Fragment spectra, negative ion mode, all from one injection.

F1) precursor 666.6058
over 10%: 620.5987 [C40H78NO3-] 422.3994 [C27H52NO2-] 410.4012 [C26H52NO2-] 367.3575 [C24H47O2-] 267.2327 [C17H31O2-]
up to 10%: 648.6393 634.6129 630.6192 535.0909 366.3704 311.2393 184.8712 89.9763 74.0731 68.9570
What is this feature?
Ion formula C41H80NO5-; adduct and structure open. Class: Sphingolipids. Confidence 0.97. Eluted at 1430 s. Collision energy 21.5.

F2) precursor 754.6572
over 10%: 708.6516 [C44H86NO5-]
up to 10%: 411.3843
Identity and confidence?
Ion formula C45H88NO7-; adduct and structure open. Class: Sphingolipids. Confidence 0.97. Eluted at 1448 s. Collision energy 21.5.

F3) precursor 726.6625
over 10%: 680.6572 [C43H86NO4-]
up to 10%: 422.3990 367.3590
Identity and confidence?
Ion formula C44H88NO6-; adduct and structure open. Class: Sphingolipids. Confidence 1.00. Eluted at 1461 s. Collision energy 21.5.

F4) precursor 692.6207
over 10%: 646.6146 [C42H80NO3-]
up to 10%: 129.8699 51.9395 50.9858
What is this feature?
Ion formula C43H82NO5-; adduct and structure open. Class: Sphingolipids. Confidence 0.96. Eluted at 1478 s. Collision energy 21.5.

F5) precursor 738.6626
over 10%: 692.6566 [C44H86NO4-]
up to 10%: 450.4330 [C29H56NO2-] 438.4315 395.3900 [C26H51O2-] 76.9640
Annotation?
Ion formula C45H88NO6-; adduct and structure open. Class: Sphingolipids. Confidence 1.00. Eluted at 1485 s. Collision energy 21.5.

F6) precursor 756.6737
over 10%: 710.6681 [C44H88NO5-]
up to 10%: 451.8248 78.9651
Best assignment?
Ion formula C45H90NO7-; adduct and structure open. Class: Sphingolipids. Confidence 0.97. Eluted at 1491 s. Collision energy 21.5.

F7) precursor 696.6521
over 10%: 650.6461 [C42H84NO3-]
up to 10%: 696.6475 [C43H86NO5- precursor] 151.9722 107.0676 79.8914
Best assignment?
Ion formula C43H86NO5-; adduct and structure open. Class: Sphingolipids. Confidence 0.99. Eluted at 1509 s. Collision energy 21.5.

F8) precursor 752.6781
over 10%: 706.6720 [C45H88NO4-]
up to 10%: 450.4316 [C29H56NO2-] 395.3909 71.0499 71.0462
Best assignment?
Ion formula C46H90NO6-; adduct and structure open. Class: Sphingolipids. Confidence 1.00. Eluted at 1511 s. Collision energy 21.5.

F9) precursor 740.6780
over 10%: 694.6727 [C44H88NO4-]
up to 10%: 450.4321
What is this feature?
Ion formula C45H90NO6-; adduct and structure open. Class: Sphingolipids. Confidence 1.00. Eluted at 1520 s. Collision energy 21.5.

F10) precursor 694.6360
over 10%: 648.6310 [C42H82NO3-] 70.0454
up to 10%: 450.4328 [C29H56NO2-] 438.4316 395.3884 72.0720
Which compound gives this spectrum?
Ion formula C43H84NO5-; adduct and structure open. Confidence 1.00. Eluted at 1521 s. Collision energy 21.5.

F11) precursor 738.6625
over 10%: 692.6565 [C44H86NO4-]
up to 10%: 719.7426 549.0023 427.9467 340.1283 322.9761 302.0469 80.9967 76.9636 71.9419 58.0402
Annotation?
Ion formula C45H88NO6-; adduct and structure open. Class: Sphingolipids. Confidence 0.94. Eluted at 1538 s. Collision energy 21.5.

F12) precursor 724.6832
over 10%: 678.6779 [C44H88NO3-] 415.2255 281.2488 [C18H33O2-] 280.2361 279.2330 [C18H31O2-] 277.2170 [C18H29O2-]
up to 10%: 724.6893 [C45H90NO5- precursor] 679.6707 441.7343 417.2402 416.2294 414.2175 413.2108 382.7187 367.2846 282.2527 278.2200 265.0551 199.1133 152.9949
What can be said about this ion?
Ion formula C45H90NO5-; adduct and structure open. Class: Sphingolipids. Confidence 0.99. Eluted at 1572 s. Collision energy 21.5.

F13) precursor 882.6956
over 10%: 882.6960 [C51H97NO8P- precursor] 423.4206 [C28H55O2-] 279.2332 [C18H31O2-] 158.9745 115.9196
up to 10%: 879.0712 375.1255 98.0804
Identity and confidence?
Ion formula C51H97NO8P-; adduct and structure open. Class: Glycerophospholipids. Confidence 0.99. Eluted at 1575 s. Collision energy 21.5.

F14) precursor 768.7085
over 10%: 722.7036 [C46H92NO4-]
Identity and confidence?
Ion formula C47H94NO6-; adduct and structure open. Class: Sphingolipids. Confidence 1.00. Eluted at 1576 s. Collision energy 21.5.

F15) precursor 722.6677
over 10%: 676.6613 [C44H86NO3-] 70.0784
up to 10%: 693.1923 112.9839
What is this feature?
Ion formula C45H88NO5-; adduct and structure open. Class: Sphingolipids. Confidence 0.96. Eluted at 1586 s. Collision energy 21.5.

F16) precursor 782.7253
over 10%: 736.7185 [C47H94NO4-]
up to 10%: 438.4332
Best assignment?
Ion formula C48H96NO6-; adduct and structure open. Class: Sphingolipids. Confidence 0.99. Eluted at 1603 s. Collision energy 21.5.

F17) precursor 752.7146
over 10%: 706.7091 [C46H92NO3-] 71.0507 [C4H7O-] 71.0473
up to 10%: 424.1087 403.9230 113.9967 92.8605 71.0415
Identity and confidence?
Ion formula C47H94NO5-; adduct and structure open. Class: Sphingolipids. Confidence 0.96. Eluted at 1622 s. Collision energy 21.5.

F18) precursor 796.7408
over 10%: 750.7347 [C48H96NO4-]
up to 10%: 450.4317 71.0514 71.0481 71.0436
Annotation?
Ion formula C49H98NO6-; adduct and structure open. Class: Sphingolipids. Confidence 1.00. Eluted at 1624 s. Collision energy 21.5.

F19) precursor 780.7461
over 10%: 734.7403 [C48H96NO3-] 71.0454
up to 10%: 718.5717 368.3793 314.2747 71.0528 71.0496 [C4H7O-]
What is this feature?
Ion formula C49H98NO5-; adduct and structure open. Class: Sphingolipids. Confidence 0.91. Eluted at 1660 s. Collision energy 21.5.

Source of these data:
Source: Solanum lycopersicum
Mass spectrometer: Thermo Q Exactive Plus Orbitrap
Method: C30 reversed phase, negative mode
Material: roots
Treatment: control (no waterlogging)
Extract: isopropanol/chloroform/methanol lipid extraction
Strain: Moneymaker
Title: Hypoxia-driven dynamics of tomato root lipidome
